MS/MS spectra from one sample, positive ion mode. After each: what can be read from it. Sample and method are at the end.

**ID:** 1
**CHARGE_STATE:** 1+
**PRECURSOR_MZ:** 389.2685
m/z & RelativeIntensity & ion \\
81.0706 & 11 & C6H9+ \\
95.0862 & 11 & C7H11+ \\
97.1017 & 6 & C7H13+ \\
109.1018 & 7 & C8H13+ \\
121.1013 & 6 & C9H13+ \\
149.0965 & 12 & C10H13O+ \\
163.1120 & 6 & C11H15O+ \\
165.0912 & 100 & C10H13O2+ \\
177.0913 & 10 & C11H13O2+ \\
191.1070 & 10 & C12H15O2+ \\
199.1119 & 7 & C14H15O+ \\
203.1069 & 10 & C13H15O2+ \\
205.1226 & 16 & C13H17O2+ \\
231.1390 & 8 & C15H19O2+ \\
343.2632 & 10 & C23H35O2+ loss of CH2O2 \\
354.2726 & 6 &  \\
371.2584 & 20 & C24H35O3+ loss of H2O \\
389.2687 & 13 & precursor \\
Interpretation: Composition C24H37O4+; not identified further. Class: Prenol lipids. Estimated probability 1.00. tR 9.6 min.

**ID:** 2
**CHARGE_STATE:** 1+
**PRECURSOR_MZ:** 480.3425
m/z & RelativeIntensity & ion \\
81.0705 & 6 & C6H9+ \\
86.0971 & 35 & C5H12N+ \\
104.1075 & 79 & C5H14NO+ \\
125.0001 & 23 & C2H6O4P+ \\
165.0913 & 9 & C10H13O2+ \\
181.0263 & 16 & C5H10O5P+ \\
184.0736 & 28 & C5H15NO4P+ \\
240.0997 & 11 & C8H19NO5P+ \\
290.2117 & 12 &  \\
308.2222 & 100 &  \\
480.3454 & 77 & precursor \\
Interpretation: Ion C24H51NO6P+; neutral C24H50NO6P, RDBE 1; structure open. tR 9.6 min.

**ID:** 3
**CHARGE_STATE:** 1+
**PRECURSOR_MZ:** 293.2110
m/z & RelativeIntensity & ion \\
79.0550 & 9 & C6H7+ \\
81.0706 & 15 & C6H9+ \\
93.0704 & 11 & C7H9+ \\
95.0498 & 45 & C6H7O+ \\
95.0861 & 18 & C7H11+ \\
97.0656 & 12 & C6H9O+ \\
99.0810 & 8 & C6H11O+ \\
105.0706 & 8 & C8H9+ \\
109.1018 & 10 & C8H13+ \\
119.0861 & 11 & C9H11+ \\
123.0810 & 13 & C8H11O+ \\
149.0964 & 13 & C10H13O+ \\
151.1120 & 79 & C10H15O+ \\
163.1121 & 14 & C11H15O+ \\
177.1273 & 10 & C12H17O+ \\
223.1328 & 18 & C13H19O3+ loss of C5H10 \\
275.2009 & 28 & C18H27O2+ loss of H2O \\
293.2111 & 100 & precursor \\
Interpretation: Composition C18H29O3+; not identified further. Estimated probability 1.00. tR 9.6 min.

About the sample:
Organism or sample type: Mus musculus
Instrument: Q Exactive
Health: healthy
Time: day 75
Extract: methanol-water (4:1)
Method: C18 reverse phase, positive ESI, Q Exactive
Material: feces
Treatment: iron-enriched diet (0.6% Fe)
Title: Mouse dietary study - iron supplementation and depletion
Keywords: Dietary study, iron, metals
